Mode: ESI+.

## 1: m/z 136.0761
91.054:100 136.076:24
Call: Ion formula C8H10NO+; adduct and structure open. Class: Benzene and substituted derivatives. Estimated probability 1.00. Retention time: 167 s.
Peak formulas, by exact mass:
- 91.054 C7H7+ (loss of CH3NO)
- 136.076 precursor

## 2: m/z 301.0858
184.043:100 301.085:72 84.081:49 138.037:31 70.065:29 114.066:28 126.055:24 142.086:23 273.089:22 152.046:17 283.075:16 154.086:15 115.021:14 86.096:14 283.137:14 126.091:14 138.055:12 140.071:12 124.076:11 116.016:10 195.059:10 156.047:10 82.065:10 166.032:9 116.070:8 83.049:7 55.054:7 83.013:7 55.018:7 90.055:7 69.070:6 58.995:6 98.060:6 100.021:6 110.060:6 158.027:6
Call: C12H17N2O5S+ fits the precursor and fragments; [M+H]+ of C12H16N2O5S. Structure not assigned. Retention time: 166 s.
Peak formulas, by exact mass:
- 55.018 C3H3O+
- 55.054 C4H7+
- 58.995 C2H3S+
- 69.070 C5H9+
- 70.065 C4H8N+
- 82.065 C5H8N+
- 83.013 C4H3O2+
- 83.049 C5H7O+
- 84.081 C5H10N+
- 86.096 C5H12N+
- 90.055 C3H8NO2+
- 98.060 C5H8NO+
- 100.021 C4H6NS+
- 110.060 C6H8NO+ (loss of C6H9NO4S)
- 115.021 C5H7OS+ (loss of C7H10N2O4)
- 116.016 C4H6NOS+ (loss of C8H11NO4)
- 124.076 C7H10NO+ (loss of C5H7NO4S)
- 126.055 C6H8NO2+ (loss of C6H9NO3S)
- 126.091 C7H12NO+ (loss of C5H5NO4S)
- 138.037 C7H8NS+ (loss of C5H9NO5)
- 138.055 C7H8NO2+ (loss of C5H9NO3S)
- 140.071 C7H10NO2+ (loss of C5H7NO3S)
- 142.086 C7H12NO2+ (loss of C5H5NO3S)
- 154.086 C8H12NO2+ (loss of C4H5NO3S)
- 156.047 C7H10NOS+ (loss of C5H7NO4)
- 158.027 C6H8NO2S+ (loss of C6H9NO3)
- 166.032 C8H8NOS+ (loss of C4H9NO4)
- 184.043 C8H10NO2S+ (loss of C4H7NO3)
- 195.059 C9H11N2OS+ (loss of C3H6O4)
- 273.089 C11H17N2O4S+ (loss of CO)
- 283.075 C12H15N2O4S+ (loss of H2O)
- 301.085 precursor

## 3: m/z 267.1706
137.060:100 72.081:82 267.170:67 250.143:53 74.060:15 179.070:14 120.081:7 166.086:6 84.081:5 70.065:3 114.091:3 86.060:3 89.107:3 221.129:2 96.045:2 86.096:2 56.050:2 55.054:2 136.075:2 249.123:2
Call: Ion formula C14H23N2O3+; adduct and structure open. Estimated probability 1.00. Retention time: 167 s.
Peak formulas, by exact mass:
- 72.081 C4H10N+ (loss of C10H13NO3)
- 74.060 C3H8NO+ (loss of C11H15NO2)
- 84.081 C5H10N+ (loss of C9H13NO3)
- 120.081 C8H10N+ (loss of C6H13NO3)
- 137.060 C8H9O2+ (loss of C6H14N2O)
- 166.086 C9H12NO2+ (loss of C5H11NO)
- 179.070 C10H11O3+ (loss of C4H12N2)
- 250.143 C14H20NO3+ (loss of NH3)
- 267.170 precursor

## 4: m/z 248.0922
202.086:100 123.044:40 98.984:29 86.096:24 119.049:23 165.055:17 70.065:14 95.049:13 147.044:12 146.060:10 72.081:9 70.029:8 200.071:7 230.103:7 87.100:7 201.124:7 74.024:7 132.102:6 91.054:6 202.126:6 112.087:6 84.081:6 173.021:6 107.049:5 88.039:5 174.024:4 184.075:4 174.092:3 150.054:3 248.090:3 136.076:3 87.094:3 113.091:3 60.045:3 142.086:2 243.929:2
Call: Ion C13H14NO4+, likely [M+H]+ of C13H13NO4; structure open. Estimated probability 0.90. Retention time: 166 s.
Peak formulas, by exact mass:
- 70.029 C3H4NO+ (loss of C10H10O3)
- 70.065 C4H8N+ (loss of C9H6O4)
- 74.024 C2H4NO2+ (loss of C11H10O2)
- 84.081 C5H10N+ (loss of C8H4O4)
- 88.039 C3H6NO2+ (loss of C10H8O2)
- 91.054 C7H7+ (loss of C6H7NO4)
- 95.049 C6H7O+ (loss of C7H7NO3)
- 107.049 C7H7O+ (loss of C6H7NO3)
- 119.049 C8H7O+ (loss of C5H7NO3)
- 123.044 C7H7O2+ (loss of C6H7NO2)
- 146.060 C9H8NO+ (loss of C4H6O3)
- 147.044 C9H7O2+ (loss of C4H7NO2)
- 165.055 C9H9O3+ (loss of C4H5NO)
- 200.071 C12H10NO2+ (loss of CH4O2)
- 202.086 C12H12NO2+ (loss of CH2O2)
- 248.090 precursor
Structure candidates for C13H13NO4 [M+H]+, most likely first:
- 2-(but-2-ynoylamino)-3-(4-hydroxyphenyl)propanoic acid, CC#CC(=O)NC(Cc1ccc(O)cc1)C(=O)O 30%
- something else 70%

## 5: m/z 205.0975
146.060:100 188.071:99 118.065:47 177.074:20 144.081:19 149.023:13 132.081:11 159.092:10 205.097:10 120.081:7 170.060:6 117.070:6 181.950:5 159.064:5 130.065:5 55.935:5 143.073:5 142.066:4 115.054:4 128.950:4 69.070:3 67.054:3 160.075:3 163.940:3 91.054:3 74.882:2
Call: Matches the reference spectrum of Tryptophan. Formula C11H12N2O2, ion [M+H]+, structure c1cccc2[nH]cc(CC(N)C(=O)O)c12. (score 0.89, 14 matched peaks). Retention time: 166 s.
Peak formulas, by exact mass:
- 91.054 C7H7+ (loss of C4H6N2O2)
- 115.054 C9H7+ (loss of C2H6N2O2)
- 117.070 C9H9+ (loss of C2H4N2O2)
- 118.065 C8H8N+ from *c1c[nH]c2ccccc12
- 130.065 C9H8N+ indolylmethyl (quinolinium)
- 132.081 C9H10N+ from *Cc1c[nH]c2ccccc12
- 142.066 C10H8N+ (loss of CH5NO2)
- 144.081 C10H10N+ (loss of CH3NO2)
- 146.060 C9H8NO+ (loss of C2H5NO)
- 159.092 C10H11N2+ tryptophan immonium
- 160.075 C10H10NO+ (loss of CH3NO)
- 170.060 C11H8NO+ (loss of H2O + NH3)
- 188.071 C11H10NO2+ (loss of NH3)
- 205.097 precursor

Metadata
Species: Mus musculus
Mass spectrometer: Q Exactive
Method: Q Exactive
Material: feces
Strain: C57BL/6J
Title: Hyperglycemic Gut Antibiotic Resilience
Repository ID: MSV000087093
